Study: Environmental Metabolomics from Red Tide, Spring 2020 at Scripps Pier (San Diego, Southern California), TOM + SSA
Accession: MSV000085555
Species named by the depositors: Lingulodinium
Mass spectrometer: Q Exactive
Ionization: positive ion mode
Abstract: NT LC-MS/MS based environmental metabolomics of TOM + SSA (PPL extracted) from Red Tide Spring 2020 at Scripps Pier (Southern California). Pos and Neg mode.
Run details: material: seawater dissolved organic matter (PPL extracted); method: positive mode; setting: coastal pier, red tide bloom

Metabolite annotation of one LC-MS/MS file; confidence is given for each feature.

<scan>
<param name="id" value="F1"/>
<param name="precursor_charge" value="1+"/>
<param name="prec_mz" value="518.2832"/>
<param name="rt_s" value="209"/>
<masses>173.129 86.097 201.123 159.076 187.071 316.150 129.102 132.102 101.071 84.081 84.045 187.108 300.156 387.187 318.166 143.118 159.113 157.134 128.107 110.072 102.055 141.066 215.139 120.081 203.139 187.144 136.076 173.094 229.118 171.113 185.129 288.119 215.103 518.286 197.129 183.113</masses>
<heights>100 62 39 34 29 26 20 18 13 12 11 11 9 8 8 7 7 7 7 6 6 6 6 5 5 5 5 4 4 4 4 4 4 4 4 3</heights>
<annotation>"C8H17N2O2+" "C5H12N+" "C9H17N2O3+" "C6H11N2O3+" "C7H11N2O4+" "C13H22N3O6+" "" "C6H14NO2+" "C4H9N2O+" "C5H10N+" "C4H6NO+" "C8H15N2O3+" "C13H22N3O5+" "C16H27N4O7+" "C13H24N3O6+" "C7H15N2O+" "C7H15N2O2+" "C8H17N2O+" "C7H14NO+" "C5H8N3+" "C4H8NO2+" "C6H9N2O2+" "C10H19N2O3+" "" "C9H19N2O3+" "C9H19N2O2+" "C8H10NO+" "" "C10H17N2O4+" "C8H15N2O2+" "C9H17N2O2+" "C11H18N3O6+" "" "C22H40N5O9+ (precursor)" "" ""</annotation>
</scan>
Ion C22H40N5O9+, likely [M+H]+ of C22H39N5O9; structure open. (p = 0.97)

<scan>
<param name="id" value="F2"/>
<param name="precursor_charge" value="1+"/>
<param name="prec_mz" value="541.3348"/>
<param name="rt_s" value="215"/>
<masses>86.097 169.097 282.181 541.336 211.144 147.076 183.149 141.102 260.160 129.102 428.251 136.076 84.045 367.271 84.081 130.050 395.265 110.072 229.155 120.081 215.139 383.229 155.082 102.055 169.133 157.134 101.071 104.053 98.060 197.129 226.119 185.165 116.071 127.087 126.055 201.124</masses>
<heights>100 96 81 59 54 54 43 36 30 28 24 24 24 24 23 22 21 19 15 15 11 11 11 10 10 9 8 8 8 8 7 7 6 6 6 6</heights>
<annotation>"C5H12N+" "C8H13N2O2+" "C14H24N3O3+" "C25H45N6O7+ (precursor)" "C11H19N2O2+" "C5H11N2O3+" "C10H19N2O+" "C7H13N2O+" "C11H22N3O4+" "" "C19H34N5O6+" "C8H10NO+" "C4H6NO+" "" "C5H10N+" "C5H8NO3+" "C20H35N4O4+" "C5H8N3+" "C11H21N2O3+" "" "C10H19N2O3+" "C18H31N4O5+" "C7H11N2O2+" "C4H8NO2+" "C9H17N2O+" "C8H17N2O+" "C4H9N2O+" "" "C5H8NO+" "C10H17N2O2+" "C10H16N3O3+" "C10H21N2O+" "C5H10NO2+" "C6H11N2O+" "C6H8NO2+" "C9H17N2O3+"</annotation>
</scan>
Ion C25H45N6O7+, likely [M+H]+ of C25H44N6O7; structure open. (p = 0.97)

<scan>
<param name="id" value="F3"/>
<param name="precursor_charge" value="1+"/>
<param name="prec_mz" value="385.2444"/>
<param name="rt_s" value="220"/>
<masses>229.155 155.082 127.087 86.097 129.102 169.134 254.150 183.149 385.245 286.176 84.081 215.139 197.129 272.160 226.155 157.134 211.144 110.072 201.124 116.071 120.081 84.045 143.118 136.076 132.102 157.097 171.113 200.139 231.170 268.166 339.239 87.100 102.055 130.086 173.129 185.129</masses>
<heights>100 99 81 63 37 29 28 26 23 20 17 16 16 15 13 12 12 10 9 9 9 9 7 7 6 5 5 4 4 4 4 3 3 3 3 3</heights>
<annotation>"C11H21N2O3+" "C7H11N2O2+" "C6H11N2O+" "C5H12N+" "" "C9H17N2O+" "C12H20N3O3+" "C10H19N2O+" "C18H33N4O5+ (precursor)" "C13H24N3O4+ (loss of C5H9NO)" "C5H10N+" "C10H19N2O3+" "C10H17N2O2+" "C12H22N3O4+" "C11H20N3O2+" "C8H17N2O+" "C11H19N2O2+" "C5H8N3+" "C9H17N2O3+" "C5H10NO2+" "" "C4H6NO+" "C7H15N2O+" "C8H10NO+" "C6H14NO2+" "C7H13N2O2+" "C8H15N2O2+" "C9H18N3O2+" "C11H23N2O3+" "" "" "" "" "" "" ""</annotation>
</scan>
Ion C18H33N4O5+, likely [M+H]+ of C18H32N4O5; structure open. (p = 0.95).
Ranked candidates for C18H32N4O5 [M+H]+: CC(C)CC(N)C(=O)NCC(=O)N1CCCC1C(=O)NC(C(=O)O)C(C)C (in silico) 9%; CCC(C)C(N)C(=O)NCC(=O)N1CCCC1C(=O)NC(C(=O)O)C(C)C (in silico) 6%; not listed 85%

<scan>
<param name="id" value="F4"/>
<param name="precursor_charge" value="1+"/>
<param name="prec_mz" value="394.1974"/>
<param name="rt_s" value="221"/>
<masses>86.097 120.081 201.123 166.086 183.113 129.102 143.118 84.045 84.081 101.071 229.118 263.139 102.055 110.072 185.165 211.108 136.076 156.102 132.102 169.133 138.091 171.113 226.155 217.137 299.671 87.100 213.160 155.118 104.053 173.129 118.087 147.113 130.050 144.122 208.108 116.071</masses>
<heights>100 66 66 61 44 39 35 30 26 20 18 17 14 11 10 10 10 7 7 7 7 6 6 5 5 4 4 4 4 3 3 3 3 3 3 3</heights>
<annotation>"C5H12N+" "" "C9H17N2O3+" "C9H12NO2+" "C9H15N2O2+" "" "C7H15N2O+" "C4H6NO+" "C5H10N+" "" "C10H17N2O4+" "" "C4H8NO2+" "C5H8N3+" "C10H21N2O+" "C10H15N2O3+" "C8H10NO+" "C8H14NO2+" "" "" "C8H12NO+" "C8H15N2O2+" "" "" "" "" "" "C8H15N2O+" "" "" "" "" "C5H8NO3+" "" "" "C5H10NO2+"</annotation>
</scan>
Formula C19H27N3O6, ion [M+H]+. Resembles Glu-Val-Phe (CC(C)C(NC(=O)C(N)CCC(=O)O)C(=O)NC(Cc1ccccc1)C(=O)O) but not peak for peak; possibly an isomer.

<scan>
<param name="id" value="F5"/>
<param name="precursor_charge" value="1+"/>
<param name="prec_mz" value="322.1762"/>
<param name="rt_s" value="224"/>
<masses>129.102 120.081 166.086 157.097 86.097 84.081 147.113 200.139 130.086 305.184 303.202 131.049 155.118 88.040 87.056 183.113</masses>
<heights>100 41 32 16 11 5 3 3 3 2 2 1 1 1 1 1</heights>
<annotation>"" "" "C9H12NO2+" "C7H13N2O2+" "C5H12N+" "C5H10N+" "" "" "" "" "" "" "" "" "" ""</annotation>
</scan>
Ion C16H24N3O4+, likely [M+H]+ of C16H23N3O4; structure open. (p = 1.00)

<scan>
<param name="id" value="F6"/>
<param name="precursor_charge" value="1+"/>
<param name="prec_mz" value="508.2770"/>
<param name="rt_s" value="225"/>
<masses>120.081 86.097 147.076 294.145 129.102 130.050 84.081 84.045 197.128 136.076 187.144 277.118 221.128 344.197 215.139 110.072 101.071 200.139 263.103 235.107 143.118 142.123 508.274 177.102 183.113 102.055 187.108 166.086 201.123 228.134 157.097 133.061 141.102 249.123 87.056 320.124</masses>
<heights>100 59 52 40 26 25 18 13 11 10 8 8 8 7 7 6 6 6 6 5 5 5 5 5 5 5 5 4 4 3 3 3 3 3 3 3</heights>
<annotation>"" "C5H12N+" "C5H11N2O3+" "C14H20N3O4+" "" "C5H8NO3+" "C5H10N+" "C4H6NO+" "C10H17N2O2+" "C8H10NO+" "C9H19N2O2+" "C14H17N2O4+" "C12H17N2O2+" "C19H26N3O3+" "C10H19N2O3+" "C5H8N3+" "C4H9N2O+" "C9H18N3O2+" "C13H15N2O4+" "" "C7H15N2O+" "C8H16NO+" "C24H38N5O7+ (precursor)" "C10H13N2O+" "C9H15N2O2+" "C4H8NO2+" "C8H15N2O3+" "C9H12NO2+" "C9H17N2O3+" "" "" "" "" "" "" ""</annotation>
</scan>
Ion C24H38N5O7+, likely [M+H]+ of C24H37N5O7; structure open. (p = 0.99)

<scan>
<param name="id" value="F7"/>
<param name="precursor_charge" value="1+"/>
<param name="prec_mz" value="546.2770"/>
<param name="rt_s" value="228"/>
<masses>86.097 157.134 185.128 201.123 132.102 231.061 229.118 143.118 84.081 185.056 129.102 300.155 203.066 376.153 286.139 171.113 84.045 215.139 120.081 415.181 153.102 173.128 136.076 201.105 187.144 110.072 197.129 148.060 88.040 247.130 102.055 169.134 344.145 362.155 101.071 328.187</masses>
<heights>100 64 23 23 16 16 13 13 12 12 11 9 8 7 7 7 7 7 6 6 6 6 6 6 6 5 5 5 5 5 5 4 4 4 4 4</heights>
<annotation>"C5H12N+" "C8H17N2O+" "C9H17N2O2+" "C9H17N2O3+" "C6H14NO2+" "C8H11N2O6+" "C10H17N2O4+" "C7H15N2O+" "C5H10N+" "C7H9N2O4+" "" "C13H22N3O5+" "C7H11N2O5+" "" "C12H20N3O5+" "C8H15N2O2+" "C4H6NO+" "C10H19N2O3+" "" "" "C8H13N2O+" "C8H17N2O2+" "C8H10NO+" "" "C9H19N2O2+" "C5H8N3+" "C10H17N2O2+" "C5H10NO4+" "C3H6NO2+" "C10H19N2O5+" "C4H8NO2+" "C9H17N2O+" "C14H22N3O7+" "C14H24N3O8+" "" ""</annotation>
</scan>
Ion C23H40N5O10+, likely [M+H]+ of C23H39N5O10; structure open. (p = 1.00)

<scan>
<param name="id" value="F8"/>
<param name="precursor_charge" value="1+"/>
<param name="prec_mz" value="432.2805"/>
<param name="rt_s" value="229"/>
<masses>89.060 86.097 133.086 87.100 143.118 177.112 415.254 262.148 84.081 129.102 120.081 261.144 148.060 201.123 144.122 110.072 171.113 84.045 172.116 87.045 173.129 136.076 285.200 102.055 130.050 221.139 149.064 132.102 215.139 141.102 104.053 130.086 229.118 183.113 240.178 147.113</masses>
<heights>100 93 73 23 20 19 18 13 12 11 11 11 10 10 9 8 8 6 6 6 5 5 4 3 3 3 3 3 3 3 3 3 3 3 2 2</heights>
<annotation>"C4H9O2+" "" "C6H13O3+" "" "" "C8H17O4+" "C18H39O10+ (loss of NH3)" "" "" "" "" "" "" "" "" "" "" "" "" "C4H7O2+" "" "" "" "" "" "" "" "" "" "" "" "" "" "" "" ""</annotation>
</scan>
The ion is C18H42NO10+. (p = 1.00)

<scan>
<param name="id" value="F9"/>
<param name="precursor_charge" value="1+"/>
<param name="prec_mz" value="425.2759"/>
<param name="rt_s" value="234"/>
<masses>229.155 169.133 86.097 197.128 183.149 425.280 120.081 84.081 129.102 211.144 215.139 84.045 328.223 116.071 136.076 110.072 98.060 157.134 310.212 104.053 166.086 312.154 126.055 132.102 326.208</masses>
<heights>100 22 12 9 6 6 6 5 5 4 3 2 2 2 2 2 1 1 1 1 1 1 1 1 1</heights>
<annotation>"C11H21N2O3+" "C9H17N2O+" "C5H12N+" "C10H17N2O2+" "C10H19N2O+" "C21H37N4O5+ (precursor)" "" "C5H10N+" "" "C11H19N2O2+" "" "" "" "" "" "" "" "" "" "" "" "" "" "" ""</annotation>
</scan>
Ion C21H37N4O5+, likely [M+H]+ of C21H36N4O5; structure open. Class: Polypeptides. (p = 0.95).
Ranked candidates for C21H36N4O5 [M+H]+: CCC(C)C(NC(=O)C1CCCN1C(=O)C(NC(=O)C1CCCN1)C(C)C)C(=O)O (in silico) 9%; CC(C)CC(NC(=O)C1CCCN1C(=O)C(NC(=O)C1CCCN1)C(C)C)C(=O)O (in silico) 4%; not listed 87%

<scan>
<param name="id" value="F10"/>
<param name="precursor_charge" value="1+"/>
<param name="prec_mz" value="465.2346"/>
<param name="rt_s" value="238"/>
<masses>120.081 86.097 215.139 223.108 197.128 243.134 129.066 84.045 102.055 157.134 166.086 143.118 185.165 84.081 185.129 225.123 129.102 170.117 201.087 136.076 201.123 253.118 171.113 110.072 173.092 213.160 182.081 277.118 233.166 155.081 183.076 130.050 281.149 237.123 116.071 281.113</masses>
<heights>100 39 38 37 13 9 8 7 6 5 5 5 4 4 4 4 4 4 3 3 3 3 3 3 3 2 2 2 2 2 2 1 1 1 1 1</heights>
<annotation>"" "C5H12N+" "C10H19N2O3+" "C11H15N2O3+" "C10H17N2O2+" "C11H19N2O4+" "C5H9N2O2+" "C4H6NO+" "C4H8NO2+" "C8H17N2O+" "C9H12NO2+" "C7H15N2O+" "C10H21N2O+" "C5H10N+" "C9H17N2O2+" "C11H17N2O3+" "" "" "" "" "" "" "" "" "" "" "" "" "" "" "" "" "" "" "" ""</annotation>
</scan>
The ion is C22H33N4O7+. (p = 0.95)

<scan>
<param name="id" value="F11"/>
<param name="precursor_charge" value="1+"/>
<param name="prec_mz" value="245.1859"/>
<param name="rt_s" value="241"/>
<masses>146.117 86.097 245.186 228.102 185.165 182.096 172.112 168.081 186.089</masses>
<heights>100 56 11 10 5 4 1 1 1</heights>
<annotation>"C7H16NO2+ (loss of C5H9NO)" "C5H12N+" "C12H25N2O3+ (precursor)" "" "C10H21N2O+ (loss of C2H4O2)" "" "" "" ""</annotation>
</scan>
Ion C12H25N2O3+, likely [M+H]+ of C12H24N2O3; structure open. (p = 0.99).
Ranked candidates for C12H24N2O3 [M+H]+: COC(=O)C(CC(C)C)NC(=O)C(N)C(C)C 12%; not listed 88%

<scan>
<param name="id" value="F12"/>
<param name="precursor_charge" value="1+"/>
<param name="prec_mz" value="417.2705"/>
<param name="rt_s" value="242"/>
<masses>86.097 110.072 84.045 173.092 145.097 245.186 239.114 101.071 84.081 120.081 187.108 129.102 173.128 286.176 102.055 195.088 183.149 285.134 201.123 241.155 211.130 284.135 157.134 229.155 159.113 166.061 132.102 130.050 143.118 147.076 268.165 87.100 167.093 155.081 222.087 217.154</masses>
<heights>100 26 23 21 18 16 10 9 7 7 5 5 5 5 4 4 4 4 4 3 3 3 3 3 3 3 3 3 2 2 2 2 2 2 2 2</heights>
<annotation>"C5H12N+" "C5H8N3+" "C4H6NO+" "C7H13N2O3+" "C6H13N2O2+" "C12H25N2O3+" "" "C4H9N2O+" "C5H10N+" "" "C8H15N2O3+" "" "C8H17N2O2+" "C13H24N3O4+" "C4H8NO2+" "C8H11N4O2+" "C10H19N2O+" "C14H21O6+" "C9H17N2O3+" "" "" "" "" "" "" "" "" "" "" "" "" "" "" "" "" ""</annotation>
</scan>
Ion C19H37N4O6+, likely [M+H]+ of C19H36N4O6; structure open. (p = 0.97)

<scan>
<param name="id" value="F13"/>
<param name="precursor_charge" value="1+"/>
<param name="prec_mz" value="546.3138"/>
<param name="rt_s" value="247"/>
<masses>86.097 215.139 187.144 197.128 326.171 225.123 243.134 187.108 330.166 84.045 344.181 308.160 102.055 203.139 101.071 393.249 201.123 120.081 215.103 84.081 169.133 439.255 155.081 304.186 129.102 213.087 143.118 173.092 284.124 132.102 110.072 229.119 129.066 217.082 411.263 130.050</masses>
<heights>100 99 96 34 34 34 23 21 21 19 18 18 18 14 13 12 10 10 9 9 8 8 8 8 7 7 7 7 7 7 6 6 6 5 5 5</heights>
<annotation>"C5H12N+" "C10H19N2O3+" "C9H19N2O2+" "C10H17N2O2+" "C15H24N3O5+" "C11H17N2O3+" "C11H19N2O4+" "C8H15N2O3+" "C14H24N3O6+" "C4H6NO+" "C15H26N3O6+" "C15H22N3O4+" "C4H8NO2+" "C9H19N2O3+" "C4H9N2O+" "" "C9H17N2O3+" "" "C9H15N2O4+" "C5H10N+" "C9H17N2O+" "C21H35N4O6+" "C7H11N2O2+" "C13H26N3O5+" "" "C9H13N2O4+" "C7H15N2O+" "C7H13N2O3+" "C12H18N3O5+" "C6H14NO2+" "C5H8N3+" "C10H17N2O4+" "C5H9N2O2+" "C8H13N2O5+" "" "C5H8NO3+"</annotation>
</scan>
Ion C24H44N5O9+, likely [M+H]+ of C24H43N5O9; structure open. (p = 0.95)

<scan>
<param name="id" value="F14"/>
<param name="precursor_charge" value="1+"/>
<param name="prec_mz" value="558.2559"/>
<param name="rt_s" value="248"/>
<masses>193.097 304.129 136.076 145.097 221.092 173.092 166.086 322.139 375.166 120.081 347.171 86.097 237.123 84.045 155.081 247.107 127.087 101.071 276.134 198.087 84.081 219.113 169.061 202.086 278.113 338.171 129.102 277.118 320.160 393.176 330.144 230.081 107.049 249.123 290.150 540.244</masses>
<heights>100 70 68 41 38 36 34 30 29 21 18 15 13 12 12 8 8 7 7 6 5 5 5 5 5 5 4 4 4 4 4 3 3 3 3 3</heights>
<annotation>"C10H13N2O2+" "C15H18N3O4+" "C8H10NO+" "C6H13N2O2+" "C11H13N2O3+" "C7H13N2O3+" "C9H12NO2+" "C15H20N3O5+" "C18H23N4O5+" "" "" "C5H12N+" "C12H17N2O3+" "C4H6NO+" "C7H11N2O2+" "C13H15N2O3+" "C6H11N2O+" "C4H9N2O+" "C14H18N3O3+" "C8H12N3O3+" "C5H10N+" "C12H15N2O2+" "C7H9N2O3+" "C12H12NO2+" "C13H16N3O4+" "C16H24N3O5+" "" "C14H17N2O4+" "C16H22N3O4+" "" "" "" "" "" "" ""</annotation>
</scan>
Ion C27H36N5O8+, likely [M+H]+ of C27H35N5O8; structure open. (p = 0.98).
Ranked candidates for C27H35N5O8 [M+H]+: CC(NC(=O)C(NC(=O)C(Cc1ccc(O)cc1)NC(=O)CN)C(C)O)C(=O)NC(Cc1ccccc1)C(=O)O (in silico) 21%; not listed 79%

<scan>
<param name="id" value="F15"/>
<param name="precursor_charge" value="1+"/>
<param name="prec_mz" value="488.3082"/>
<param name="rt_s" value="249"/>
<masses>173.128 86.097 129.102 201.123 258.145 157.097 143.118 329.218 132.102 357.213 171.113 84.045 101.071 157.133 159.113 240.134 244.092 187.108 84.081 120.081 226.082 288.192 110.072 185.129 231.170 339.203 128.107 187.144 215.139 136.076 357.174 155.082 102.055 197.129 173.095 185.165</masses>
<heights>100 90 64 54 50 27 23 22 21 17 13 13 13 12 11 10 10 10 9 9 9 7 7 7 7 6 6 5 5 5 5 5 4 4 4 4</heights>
<annotation>"C8H17N2O2+" "C5H12N+" "" "C9H17N2O3+" "C11H20N3O4+" "C7H13N2O2+" "C7H15N2O+" "C15H29N4O4+" "C6H14NO2+" "C16H29N4O5+" "C8H15N2O2+" "C4H6NO+" "C4H9N2O+" "C8H17N2O+" "C7H15N2O2+" "C11H18N3O3+" "C9H14N3O5+" "C8H15N2O3+" "C5H10N+" "" "C9H12N3O4+" "C13H26N3O4+" "C5H8N3+" "C9H17N2O2+" "C11H23N2O3+" "C16H27N4O4+" "C7H14NO+" "C9H19N2O2+" "C10H19N2O3+" "C8H10NO+" "" "C7H11N2O2+" "C4H8NO2+" "C10H17N2O2+" "" ""</annotation>
</scan>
Ion C22H42N5O7+, likely [M+H]+ of C22H41N5O7; structure open. (p = 0.94)

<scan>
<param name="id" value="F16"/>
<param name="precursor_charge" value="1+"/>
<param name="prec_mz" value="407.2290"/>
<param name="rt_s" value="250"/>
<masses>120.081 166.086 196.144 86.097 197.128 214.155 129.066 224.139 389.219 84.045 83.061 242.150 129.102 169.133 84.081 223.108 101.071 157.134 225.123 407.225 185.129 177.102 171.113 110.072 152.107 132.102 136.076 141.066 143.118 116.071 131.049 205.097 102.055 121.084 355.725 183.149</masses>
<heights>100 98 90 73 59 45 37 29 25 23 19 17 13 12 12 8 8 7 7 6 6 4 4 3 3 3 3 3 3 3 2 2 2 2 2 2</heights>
<annotation>"" "C9H12NO2+" "C10H18N3O+" "C5H12N+" "C10H17N2O2+" "C10H20N3O2+" "C5H9N2O2+" "C11H18N3O2+" "C20H29N4O4+ (loss of H2O)" "C4H6NO+" "C4H7N2+" "C11H20N3O3+" "" "C9H17N2O+" "C5H10N+" "C11H15N2O3+" "C4H9N2O+" "C8H17N2O+" "C11H17N2O3+" "C20H31N4O5+ (precursor)" "C9H17N2O2+" "" "" "" "" "" "" "" "" "" "" "" "" "" "" ""</annotation>
</scan>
Ion C20H31N4O5+, likely [M+H]+ of C20H30N4O5; structure open. (p = 1.00).
Ranked candidates for C20H30N4O5 [M+H]+: Gln-Leu-Phe, CC(C)CC(NC(=O)C(N)CCC(N)=O)C(=O)NC(Cc1ccccc1)C(=O)O 43%; Gln-Ile-Phe, CCC(C)C(NC(=O)C(N)CCC(N)=O)C(=O)NC(Cc1ccccc1)C(=O)O 12%; not listed 45%

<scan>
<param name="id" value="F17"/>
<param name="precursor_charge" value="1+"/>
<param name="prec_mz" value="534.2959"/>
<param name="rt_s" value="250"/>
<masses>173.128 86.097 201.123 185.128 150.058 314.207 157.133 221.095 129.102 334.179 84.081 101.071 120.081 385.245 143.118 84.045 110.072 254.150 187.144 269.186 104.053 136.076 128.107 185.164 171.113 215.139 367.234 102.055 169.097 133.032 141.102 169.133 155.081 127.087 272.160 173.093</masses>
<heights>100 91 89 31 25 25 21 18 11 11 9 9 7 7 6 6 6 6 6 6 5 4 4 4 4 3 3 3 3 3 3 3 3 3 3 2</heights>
<annotation>"C8H17N2O2+" "C5H12N+" "C9H17N2O3+" "C9H17N2O2+" "C5H12NO2S+" "C15H28N3O4+" "C8H17N2O+" "C8H17N2O3S+" "" "C14H28N3O4S+" "C5H10N+" "C4H9N2O+" "" "C18H33N4O5+" "C7H15N2O+" "C4H6NO+" "C5H8N3+" "C12H20N3O3+" "C9H19N2O2+" "C14H25N2O3+" "C4H10NS+" "C8H10NO+" "" "" "" "" "" "" "" "" "" "" "" "" "" ""</annotation>
</scan>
Ion C23H44N5O7S+, likely [M+H]+ of C23H43N5O7S; structure open. (p = 1.00)

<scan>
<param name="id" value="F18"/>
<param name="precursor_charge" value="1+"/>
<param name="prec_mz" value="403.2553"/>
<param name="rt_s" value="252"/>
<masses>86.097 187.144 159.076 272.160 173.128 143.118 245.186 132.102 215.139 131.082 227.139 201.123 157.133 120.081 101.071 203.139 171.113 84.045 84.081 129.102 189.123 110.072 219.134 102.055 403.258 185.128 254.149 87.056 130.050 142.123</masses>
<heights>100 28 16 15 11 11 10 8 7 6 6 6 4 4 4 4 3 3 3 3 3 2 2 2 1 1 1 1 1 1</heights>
<annotation>"C5H12N+" "C9H19N2O2+" "C6H11N2O3+" "C12H22N3O4+" "C8H17N2O2+" "C7H15N2O+" "C12H25N2O3+" "C6H14NO2+" "C10H19N2O3+" "C5H11N2O2+" "C11H19N2O3+" "C9H17N2O3+" "" "" "" "" "" "" "" "" "" "" "" "" "C18H35N4O6+ (precursor)" "" "" "" "" ""</annotation>
</scan>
Ion C18H35N4O6+, likely [M+H]+ of C18H34N4O6; structure open. (p = 0.97)
